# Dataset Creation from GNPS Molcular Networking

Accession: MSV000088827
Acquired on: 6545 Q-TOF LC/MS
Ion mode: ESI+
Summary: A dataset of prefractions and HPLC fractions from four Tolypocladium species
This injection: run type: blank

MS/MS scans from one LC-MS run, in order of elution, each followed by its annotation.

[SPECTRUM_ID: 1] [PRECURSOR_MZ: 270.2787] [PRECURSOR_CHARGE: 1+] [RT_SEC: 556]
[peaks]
1) 57.0698 -> 18 C4H9+
2) 58.0641 -> 6 C3H8N+
3) 71.0850 -> 12 C5H11+
4) 84.0809 -> 11 C5H10N+
5) 86.0957 -> 12 C5H12N+
6) 93.0697 -> 7 C7H9+
7) 166.8889 -> 6
8) 194.1063 -> 7
9) 243.0652 -> 11
10) 270.2798 -> 100 C17H36NO+ precursor
$$$$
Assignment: Composition C17H36NO+; not identified further.

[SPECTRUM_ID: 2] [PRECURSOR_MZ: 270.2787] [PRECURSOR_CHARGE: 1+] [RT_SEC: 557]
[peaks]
1) 57.0569 -> 17
2) 57.0700 -> 100 C4H9+
3) 58.0650 -> 91 C3H8N+
4) 84.0819 -> 6
5) 85.0995 -> 17
6) 93.0696 -> 6 C7H9+
7) 102.0890 -> 17
8) 129.0721 -> 18
9) 131.0838 -> 13
10) 157.1000 -> 12
$$$$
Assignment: Composition C17H36NO+; not identified further.

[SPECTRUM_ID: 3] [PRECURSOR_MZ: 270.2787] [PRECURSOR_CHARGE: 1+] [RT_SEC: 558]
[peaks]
1) 55.0552 -> 28 C4H7+
2) 57.0688 -> 28 C4H9+
3) 58.0649 -> 100 C3H8N+
4) 72.0790 -> 25
5) 81.0691 -> 11 C6H9+
6) 84.0798 -> 97 C5H10N+
7) 99.0418 -> 17
8) 129.0674 -> 26
9) 159.1172 -> 23
10) 212.2375 -> 15 C14H30N+
$$$$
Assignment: Composition C17H36NO+; not identified further.

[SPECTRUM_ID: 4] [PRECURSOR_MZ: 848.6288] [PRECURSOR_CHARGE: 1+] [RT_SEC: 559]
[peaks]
1) 59.0494 -> 15 C3H7O+
2) 99.0802 -> 26 C6H11O+
3) 115.0742 -> 17 C6H11O2+
4) 117.0908 -> 56 C6H13O2+
5) 233.1722 -> 14
6) 291.2147 -> 16 C15H31O5+
7) 407.2969 -> 30
8) 831.6072 -> 21 C42H87O15+
9) 842.9345 -> 20
10) 848.6281 -> 100 C42H90NO15+ precursor
$$$$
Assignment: Composition C42H90NO15+; not identified further.

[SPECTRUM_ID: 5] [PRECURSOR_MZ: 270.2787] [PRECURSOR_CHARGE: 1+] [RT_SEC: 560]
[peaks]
1) 57.0334 -> 23 C3H5O+
2) 57.0710 -> 16
3) 58.0644 -> 29 C3H8N+
4) 72.0807 -> 5 C4H10N+
5) 84.0799 -> 72 C5H10N+
6) 106.0861 -> 10
7) 114.0911 -> 29 C6H12NO+
8) 148.0868 -> 16
9) 253.1927 -> 11
10) 270.2794 -> 100 C17H36NO+ precursor
$$$$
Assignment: Composition C17H36NO+; not identified further.

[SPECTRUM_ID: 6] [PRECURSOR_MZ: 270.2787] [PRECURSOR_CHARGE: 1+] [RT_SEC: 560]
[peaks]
1) 55.0540 -> 16 C4H7+
2) 56.0502 -> 31 C3H6N+
3) 57.0567 -> 7
4) 57.0700 -> 14 C4H9+
5) 58.0658 -> 100 C3H8N+
6) 84.0819 -> 31
7) 141.0677 -> 3
8) 142.0772 -> 29
9) 172.1115 -> 16
10) 182.1043 -> 16
$$$$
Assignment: Composition C17H36NO+; not identified further.

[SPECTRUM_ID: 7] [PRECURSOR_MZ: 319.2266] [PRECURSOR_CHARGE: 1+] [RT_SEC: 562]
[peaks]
1) 67.0537 -> 93 C5H7+
2) 93.0699 -> 86 C7H9+
3) 95.0853 -> 100 C7H11+
4) 107.0856 -> 52 C8H11+
5) 131.0857 -> 83 C10H11+
6) 141.0685 -> 69
7) 142.0788 -> 95
8) 147.1178 -> 58
9) 157.1014 -> 55 C12H13+
10) 163.1115 -> 57 C11H15O+
$$$$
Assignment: Composition C20H31O3+; not identified further.

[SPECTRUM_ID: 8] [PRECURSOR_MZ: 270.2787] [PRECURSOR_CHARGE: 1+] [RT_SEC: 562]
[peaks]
1) 57.0562 -> 46
2) 57.0698 -> 100 C4H9+
3) 58.0653 -> 64 C3H8N+
4) 69.0697 -> 58 C5H9+
5) 71.0851 -> 75 C5H11+
6) 83.0854 -> 56 C6H11+
7) 84.0791 -> 33
8) 141.0697 -> 36
9) 185.1282 -> 35
10) 222.1031 -> 49
$$$$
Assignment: Composition C17H36NO+; not identified further.

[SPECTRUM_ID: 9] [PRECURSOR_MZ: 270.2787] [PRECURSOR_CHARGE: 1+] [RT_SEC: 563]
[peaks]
1) 56.9439 -> 22
2) 57.0695 -> 33 C4H9+
3) 58.0649 -> 100 C3H8N+
4) 70.0630 -> 7
5) 147.1157 -> 17
6) 169.1030 -> 13
$$$$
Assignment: Composition C17H36NO+; not identified further.

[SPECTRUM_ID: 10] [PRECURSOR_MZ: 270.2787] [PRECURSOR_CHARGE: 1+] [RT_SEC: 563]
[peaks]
1) 57.0700 -> 19 C4H9+
2) 58.0652 -> 100 C3H8N+
3) 70.0654 -> 7 C4H8N+
4) 72.0917 -> 11
5) 84.0799 -> 15 C5H10N+
6) 109.1014 -> 25 C8H13+
7) 119.0846 -> 23
8) 199.0737 -> 5
9) 224.9152 -> 16
10) 239.0683 -> 26
$$$$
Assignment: Composition C17H36NO+; not identified further.

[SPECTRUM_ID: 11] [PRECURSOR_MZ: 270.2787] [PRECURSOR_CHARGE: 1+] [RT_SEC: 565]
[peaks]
1) 57.0701 -> 16 C4H9+
2) 58.0661 -> 100 C3H8N+
3) 60.9869 -> 18
4) 69.0534 -> 15
5) 69.0711 -> 10
6) 72.0821 -> 16
7) 84.0808 -> 53 C5H10N+
8) 84.9592 -> 27
9) 91.0550 -> 10
10) 105.0692 -> 16
$$$$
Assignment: Composition C17H36NO+; not identified further.

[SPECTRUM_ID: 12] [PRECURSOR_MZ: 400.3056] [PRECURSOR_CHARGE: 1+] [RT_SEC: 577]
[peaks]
1) 57.0706 -> 77 C4H9+
2) 89.0595 -> 32
3) 118.0799 -> 19
4) 121.0642 -> 100 C8H9O+
5) 122.1071 -> 53
6) 165.0924 -> 25
7) 210.1286 -> 21 C15H16N+
8) 228.9755 -> 3
9) 384.9519 -> 8
10) 386.9610 -> 11
$$$$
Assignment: Composition C22H42NO5+; not identified further.

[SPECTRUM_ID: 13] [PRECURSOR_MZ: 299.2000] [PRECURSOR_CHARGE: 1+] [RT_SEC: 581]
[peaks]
1) 183.1155 -> 5 C14H15+
2) 197.1322 -> 5 C15H17+
3) 205.1214 -> 7 C13H17O2+
4) 211.1488 -> 100 C16H19+
5) 212.1529 -> 10
6) 213.1631 -> 6 C16H21+
7) 239.1444 -> 9
8) 253.1960 -> 55 C19H25+
9) 254.1983 -> 16
10) 283.1745 -> 4
$$$$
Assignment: Composition C20H27O2+; not identified further.

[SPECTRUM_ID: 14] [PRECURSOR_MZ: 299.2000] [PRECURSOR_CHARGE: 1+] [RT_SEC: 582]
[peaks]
1) 87.0433 -> 17 C4H7O2+
2) 95.0859 -> 13 C7H11+
3) 102.0617 -> 13
4) 199.1478 -> 32 C15H19+
5) 211.1475 -> 95 C16H19+
6) 212.1500 -> 13
7) 253.1945 -> 100 C19H25+
8) 254.1985 -> 25
9) 281.1757 -> 13
10) 299.1979 -> 11 C20H27O2+ precursor
$$$$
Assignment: Composition C20H27O2+; not identified further.
Possible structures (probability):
  CC(C)c1ccc2c(c1)C(O)CC1C(C)(C(=O)O)CCCC21C as [M+H-H2O]+ 11%
  CC(C)c1ccc2c(c1)CC1OC(=O)C3(C)CCCC2(C)C13 as [M+H]+ 5%
  CC(C)c1ccc2c(c1)CCC1C(C)(C(=O)O)CCC(O)C21C as [M+H-H2O]+ 4%
  other 80%

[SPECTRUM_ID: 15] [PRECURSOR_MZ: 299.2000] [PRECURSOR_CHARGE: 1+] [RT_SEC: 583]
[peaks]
1) 82.0161 -> 33
2) 117.0698 -> 33 C9H9+
3) 155.0857 -> 100 C12H11+
4) 169.1006 -> 75 C13H13+
5) 182.1077 -> 81 C14H14+•
6) 183.1184 -> 72
7) 196.1247 -> 33 C15H16+•
8) 212.1177 -> 33
9) 212.1484 -> 34
10) 223.1481 -> 43 C17H19+
$$$$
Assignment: Composition C20H27O2+; not identified further.

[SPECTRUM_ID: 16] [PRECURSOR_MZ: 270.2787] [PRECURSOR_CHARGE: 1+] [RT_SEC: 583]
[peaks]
1) 55.0540 -> 10 C4H7+
2) 57.0697 -> 7 C4H9+
3) 58.0655 -> 90 C3H8N+
4) 72.0801 -> 62 C4H10N+
5) 74.0579 -> 46
6) 84.0800 -> 100 C5H10N+
7) 140.9113 -> 27
8) 159.1168 -> 59
9) 171.0815 -> 25
10) 215.2562 -> 25
$$$$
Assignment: Composition C17H36NO+; not identified further.
Possible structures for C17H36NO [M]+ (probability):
  dodecyl-dimethyl-(oxiran-2-ylmethyl)azanium, CCCCCCCCCCCC[N+](C)(C)CC1CO1 11%
  dodecyl-[(E)-3-hydroxyprop-1-enyl]-dimethylazanium, CCCCCCCCCCCC[N+](C)(C)C=CCO 9%
  other 80%

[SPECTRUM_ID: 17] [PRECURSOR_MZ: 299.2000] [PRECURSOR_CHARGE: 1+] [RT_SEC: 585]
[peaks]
1) 59.0503 -> 14
2) 84.9591 -> 20
3) 129.0535 -> 18
4) 155.0861 -> 17 C12H11+
5) 169.1006 -> 27 C13H13+
6) 174.1339 -> 22
7) 211.1484 -> 54 C16H19+
8) 212.1532 -> 25
9) 246.8906 -> 15
10) 253.1939 -> 100 C19H25+
$$$$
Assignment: Composition C20H27O2+; not identified further.

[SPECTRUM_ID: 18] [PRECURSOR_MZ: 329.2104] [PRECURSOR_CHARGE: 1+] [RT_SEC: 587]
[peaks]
1) 55.0543 -> 68 C4H7+
2) 91.0546 -> 100 C7H7+
3) 107.0844 -> 41 C8H11+
4) 108.0907 -> 41
5) 155.0834 -> 40
6) 171.0813 -> 68 C12H11O+
7) 173.1324 -> 35 C13H17+
8) 183.0816 -> 28
9) 201.1265 -> 38 C14H17O+
10) 227.1067 -> 73 C15H15O2+
$$$$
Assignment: Composition C21H29O3+; not identified further.

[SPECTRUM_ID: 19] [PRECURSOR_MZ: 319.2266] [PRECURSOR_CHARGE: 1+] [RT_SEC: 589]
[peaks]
1) 55.0540 -> 87 C4H7+
2) 73.0646 -> 100 C4H9O+
3) 81.0701 -> 97 C6H9+
4) 96.0877 -> 42
5) 145.1064 -> 25
6) 157.1010 -> 59 C12H13+
7) 162.0959 -> 75
8) 171.1170 -> 32 C13H15+
9) 173.1253 -> 28
10) 183.1162 -> 81
$$$$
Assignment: Composition C20H31O3+; not identified further.
Possible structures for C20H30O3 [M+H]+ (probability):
  C=CC1(C)C=C2C(O)CC3C(C)(CO)CC(=O)CC3(C)C2CC1 8%
  COC1CC2(C)C(=O)CCC2C2CCC3C4OC4CCC3(C)C12 5%
  COC1CC2CC(O)C=CC2(C)C2=CCC3(C)C(O)CCC3C21 4%
  other 83%

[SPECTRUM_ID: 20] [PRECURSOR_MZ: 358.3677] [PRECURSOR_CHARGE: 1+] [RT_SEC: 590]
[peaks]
1) 57.0704 -> 100 C4H9+
2) 58.0675 -> 13
3) 70.0652 -> 52
4) 71.0858 -> 22 C5H11+
5) 88.0754 -> 85
6) 106.0863 -> 15
7) 116.1058 -> 13
8) 121.1019 -> 9 C9H13+
9) 288.1254 -> 12
10) 340.3536 -> 14
$$$$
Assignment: Composition C22H48NO2+; not identified further.

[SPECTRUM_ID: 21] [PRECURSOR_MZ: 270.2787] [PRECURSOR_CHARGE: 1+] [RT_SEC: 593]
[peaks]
1) 57.0699 -> 61 C4H9+
2) 58.0656 -> 100 C3H8N+
3) 95.0859 -> 23 C7H11+
4) 99.9029 -> 29
5) 100.1122 -> 15 C6H14N+
6) 102.0901 -> 13
7) 106.0746 -> 7
8) 157.1007 -> 13
9) 193.9857 -> 4
10) 213.1631 -> 11
$$$$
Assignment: Composition C17H36NO+; not identified further.

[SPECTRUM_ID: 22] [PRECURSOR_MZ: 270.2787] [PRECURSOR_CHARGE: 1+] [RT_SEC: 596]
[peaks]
1) 57.0704 -> 67 C4H9+
2) 58.0654 -> 100 C3H8N+
3) 70.0637 -> 27
4) 71.0855 -> 40 C5H11+
5) 84.0796 -> 20
6) 142.0764 -> 16
7) 194.9582 -> 22
8) 207.1180 -> 35
9) 225.1274 -> 33
10) 240.1479 -> 15
$$$$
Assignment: Composition C17H36NO+; not identified further.

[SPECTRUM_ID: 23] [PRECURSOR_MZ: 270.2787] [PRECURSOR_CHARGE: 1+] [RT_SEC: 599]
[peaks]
1) 58.0647 -> 27 C3H8N+
2) 69.0699 -> 6 C5H9+
3) 72.0806 -> 24 C4H10N+
4) 102.0915 -> 17 C5H12NO+
5) 107.0856 -> 7 C8H11+
6) 156.1743 -> 7 C10H22N+
7) 185.1316 -> 8
8) 230.0430 -> 7
9) 255.1818 -> 3
10) 270.2803 -> 100 C17H36NO+ precursor
$$$$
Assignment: Composition C17H36NO+; not identified further.

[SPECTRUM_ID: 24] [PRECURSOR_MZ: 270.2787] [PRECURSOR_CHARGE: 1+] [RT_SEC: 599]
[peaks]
1) 56.0509 -> 7
2) 57.0581 -> 24
3) 57.0705 -> 43 C4H9+
4) 58.0667 -> 21
5) 71.0857 -> 25 C5H11+
6) 72.0824 -> 31
7) 84.0805 -> 100 C5H10N+
8) 145.0653 -> 21
9) 178.9121 -> 7
10) 197.1333 -> 38
$$$$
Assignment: Composition C17H36NO+; not identified further.

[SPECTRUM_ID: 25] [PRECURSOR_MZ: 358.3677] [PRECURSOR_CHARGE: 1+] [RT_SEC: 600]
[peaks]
1) 57.0698 -> 100 C4H9+
2) 70.0654 -> 47
3) 72.0810 -> 13
4) 88.0758 -> 50
5) 89.0591 -> 15
6) 102.0925 -> 19
7) 106.0865 -> 11
8) 261.1367 -> 9
9) 288.1247 -> 10
10) 358.3680 -> 10 C22H48NO2+ precursor
$$$$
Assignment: Composition C22H48NO2+; not identified further.

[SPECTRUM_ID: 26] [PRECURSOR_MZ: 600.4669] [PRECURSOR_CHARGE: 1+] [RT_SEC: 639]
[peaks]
1) 57.0705 -> 34 C4H9+
2) 69.0703 -> 6 C5H9+
3) 71.0854 -> 21 C5H11+
4) 72.0885 -> 12
5) 83.0858 -> 9 C6H11+
6) 85.0994 -> 10
7) 86.1052 -> 6
8) 89.0597 -> 100 C4H9O2+
9) 117.0918 -> 5 C6H13O2+
10) 133.0850 -> 19 C6H13O3+
$$$$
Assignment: Level 3: C30H62O10 | [M+NH4]+ | Polidocanol or isomer | CCCCCCCCCCCCOCCOCCOCCOCCOCCOCCOCCOCCOCCO Chain, branch and double-bond positions are not determined.

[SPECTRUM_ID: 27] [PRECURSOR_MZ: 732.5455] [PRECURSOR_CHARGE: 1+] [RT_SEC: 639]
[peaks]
1) 57.0702 -> 100 C4H9+
2) 71.0844 -> 46
3) 89.0603 -> 78 C4H9O2+
4) 135.1021 -> 7 C6H15O3+
5) 360.1565 -> 9
$$$$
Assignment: Likely formula C36H74O13 ([M+NH4]+, ion C36H78NO13+).
Possible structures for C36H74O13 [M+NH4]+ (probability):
  CCCCCCCCCCCCOCCOCCOCCOCCOCCOCCOCCOCCOCCOCCOCCOCCO 55%
  other 45%

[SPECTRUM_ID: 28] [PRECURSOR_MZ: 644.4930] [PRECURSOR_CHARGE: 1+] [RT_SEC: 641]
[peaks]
1) 57.0700 -> 31 C4H9+
2) 71.0853 -> 25 C5H11+
3) 89.0591 -> 100 C4H9O2+
4) 133.0858 -> 97 C6H13O3+
5) 177.1117 -> 50 C8H17O4+
6) 257.2483 -> 27 C16H33O2+
7) 459.2815 -> 22 C20H43O11+
8) 627.4678 -> 55 C32H67O11+
9) 628.4709 -> 36
10) 644.4933 -> 81 C32H70NO11+ precursor
$$$$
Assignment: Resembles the [M+NH4]+ spectrum of Polidocanol (CCCCCCCCCCCCOCCOCCOCCOCCOCCOCCOCCOCCOCCO, m/z 600.4681); the precursor differs by +C2H4O. Ion C32H70NO11+, neutral C32H66O11. The formula is firmer than the structure.

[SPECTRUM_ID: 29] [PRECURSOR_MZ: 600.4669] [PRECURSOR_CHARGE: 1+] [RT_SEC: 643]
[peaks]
1) 57.0697 -> 44 C4H9+
2) 71.0855 -> 46 C5H11+
3) 73.0643 -> 6 C4H9O+
4) 85.1013 -> 14 C6H13+
5) 89.0588 -> 100 C4H9O2+
6) 99.1161 -> 4
7) 133.0859 -> 17 C6H13O3+
8) 537.0484 -> 5
9) 539.1675 -> 5
10) 553.3509 -> 10
$$$$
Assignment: [M+NH4]+ of C30H62O10. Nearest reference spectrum Polidocanol, CCCCCCCCCCCCOCCOCCOCCOCCOCCOCCOCCOCCOCCO; the fit is partial, so an isomer is as likely. The spectrum does not place double bonds or branches.

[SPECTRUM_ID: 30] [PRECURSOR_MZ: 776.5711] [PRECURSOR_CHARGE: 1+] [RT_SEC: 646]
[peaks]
1) 57.0706 -> 26 C4H9+
2) 71.0859 -> 35 C5H11+
3) 73.0648 -> 6 C4H9O+
4) 85.1014 -> 12 C6H13+
5) 87.0431 -> 13 C4H7O2+
6) 89.0592 -> 100 C4H9O2+
7) 97.0993 -> 16
8) 117.0896 -> 11
9) 133.0864 -> 15 C6H13O3+
10) 303.1234 -> 7 C17H19O5+
$$$$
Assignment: Likely formula C38H78O14 ([M+NH4]+, ion C38H82NO14+).
Possible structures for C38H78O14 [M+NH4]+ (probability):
  CCCCCCCCCCCCOCCOCCOCCOCCOCCOCCOCCOCCOCCOCCOCCOCCOCCO 47%
  other 53%

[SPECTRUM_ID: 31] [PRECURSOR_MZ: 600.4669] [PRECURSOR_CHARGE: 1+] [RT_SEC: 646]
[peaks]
1) 55.0544 -> 49 C4H7+
2) 57.0700 -> 100 C4H9+
3) 59.0477 -> 35
4) 71.0844 -> 60 C5H11+
5) 83.0846 -> 16 C6H11+
6) 85.1009 -> 43 C6H13+
7) 89.0601 -> 75 C4H9O2+
8) 117.0893 -> 16
9) 197.1320 -> 13
10) 513.2293 -> 7
$$$$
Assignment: Formula C30H62O10, ion [M+NH4]+. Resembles Polidocanol (C(COCCOCCOCCOCCOCCO)OCCOCCOCCOCCCCCCCCCCCC) but not peak for peak; possibly an isomer. Chain isomers are possible.

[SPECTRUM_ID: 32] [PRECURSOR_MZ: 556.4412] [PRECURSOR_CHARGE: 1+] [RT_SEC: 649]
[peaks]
1) 71.0849 -> 67 C5H11+
2) 89.0591 -> 97 C4H9O2+
3) 90.0614 -> 41
4) 133.0858 -> 94 C6H13O3+
5) 177.1129 -> 76 C8H17O4+
6) 213.2213 -> 39 C14H29O+
7) 371.2250 -> 60 C16H35O9+
8) 539.4171 -> 100 C28H59O9+
9) 540.4293 -> 62
10) 556.4429 -> 61 C28H62NO9+ precursor
$$$$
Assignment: Likely formula C28H58O9 ([M+NH4]+, ion C28H62NO9+).
Possible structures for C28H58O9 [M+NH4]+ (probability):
  Octaethylene glycol monododecyl ether, CCCCCCCCCCCCOCCOCCOCCOCCOCCOCCOCCOCCO 50%
  CCCCCCOCCOCCOCCOCCOCCOCCOCCOCCOCCCCCC 4%
  other 46%

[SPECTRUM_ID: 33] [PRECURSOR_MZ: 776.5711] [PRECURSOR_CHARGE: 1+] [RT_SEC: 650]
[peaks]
1) 57.0700 -> 67 C4H9+
2) 71.0868 -> 73
3) 73.0645 -> 53 C4H9O+
4) 85.1017 -> 54 C6H13+
5) 89.0591 -> 100 C4H9O2+
6) 99.1158 -> 43 C7H15+
7) 117.0901 -> 44 C6H13O2+
8) 133.0852 -> 37 C6H13O3+
9) 177.1136 -> 36 C11H15NO+•
10) 298.6877 -> 32
$$$$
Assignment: Composition C38H82NO14+; not identified further.

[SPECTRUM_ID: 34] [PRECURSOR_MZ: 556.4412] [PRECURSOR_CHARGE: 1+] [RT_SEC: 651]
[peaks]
1) 57.0698 -> 22 C4H9+
2) 59.0502 -> 22
3) 81.0695 -> 32 C6H9+
4) 85.1016 -> 28 C6H13+
5) 89.0597 -> 100 C4H9O2+
6) 97.0987 -> 22
7) 133.0867 -> 41 C6H13O3+
8) 177.1119 -> 40 C8H17O4+
9) 178.1130 -> 40
10) 191.1257 -> 37
$$$$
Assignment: Likely formula C28H58O9 ([M+NH4]+, ion C28H62NO9+).
Possible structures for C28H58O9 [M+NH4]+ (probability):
  Octaethylene glycol monododecyl ether, CCCCCCCCCCCCOCCOCCOCCOCCOCCOCCOCCOCCO 50%
  CCCCCCOCCOCCOCCOCCOCCOCCOCCOCCOCCCCCC 3%
  other 47%

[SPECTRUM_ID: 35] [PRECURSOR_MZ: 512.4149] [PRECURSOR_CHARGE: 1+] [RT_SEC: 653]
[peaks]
1) 57.0702 -> 100 C4H9+
2) 59.0494 -> 65 C3H7O+
3) 71.0851 -> 55 C5H11+
4) 85.1015 -> 59 C6H13+
5) 86.0958 -> 20
6) 89.0599 -> 96 C4H9O2+
7) 117.0910 -> 17 C6H13O2+
8) 133.0864 -> 60 C6H13O3+
9) 253.0726 -> 26
10) 371.2455 -> 25
$$$$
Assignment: Composition C26H58NO8+; not identified further.

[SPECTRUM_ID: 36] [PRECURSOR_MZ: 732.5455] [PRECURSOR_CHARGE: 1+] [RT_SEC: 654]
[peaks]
1) 57.0705 -> 51 C4H9+
2) 71.0856 -> 100 C5H11+
3) 85.1026 -> 58
4) 87.0454 -> 25
5) 89.0587 -> 67 C4H9O2+
6) 117.0889 -> 38
7) 132.0668 -> 24
8) 133.0874 -> 77
9) 348.1429 -> 13
10) 715.2122 -> 15
$$$$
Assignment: Composition C36H78NO13+; not identified further.

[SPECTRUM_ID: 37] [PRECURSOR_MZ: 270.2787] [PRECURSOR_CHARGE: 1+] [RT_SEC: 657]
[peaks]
1) 57.0705 -> 27 C4H9+
2) 84.0809 -> 58 C5H10N+
3) 100.1120 -> 22 C6H14N+
4) 102.0937 -> 30
5) 143.0882 -> 7
6) 161.0937 -> 2
7) 170.0975 -> 9
8) 173.0394 -> 6
9) 188.1541 -> 6
10) 270.2791 -> 100 C17H36NO+ precursor
$$$$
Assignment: Composition C17H36NO+; not identified further. May be an in-source fragment.

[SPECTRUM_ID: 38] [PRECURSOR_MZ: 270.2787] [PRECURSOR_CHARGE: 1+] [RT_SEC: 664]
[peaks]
1) 57.0699 -> 19 C4H9+
2) 58.0654 -> 18 C3H8N+
3) 71.0854 -> 42 C5H11+
4) 85.0597 -> 10
5) 102.0916 -> 24 C5H12NO+
6) 109.1001 -> 12 C8H13+
7) 142.0758 -> 10
8) 191.0937 -> 4
9) 199.1084 -> 7
10) 270.2780 -> 100 C17H36NO+ precursor
$$$$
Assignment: Likely formula C17H35NO ([M+H]+, ion C17H36NO+).
Possible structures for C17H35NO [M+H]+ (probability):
  4-tridecylmorpholine, CCCCCCCCCCCCCN1CCOCC1 46%
  other 54%
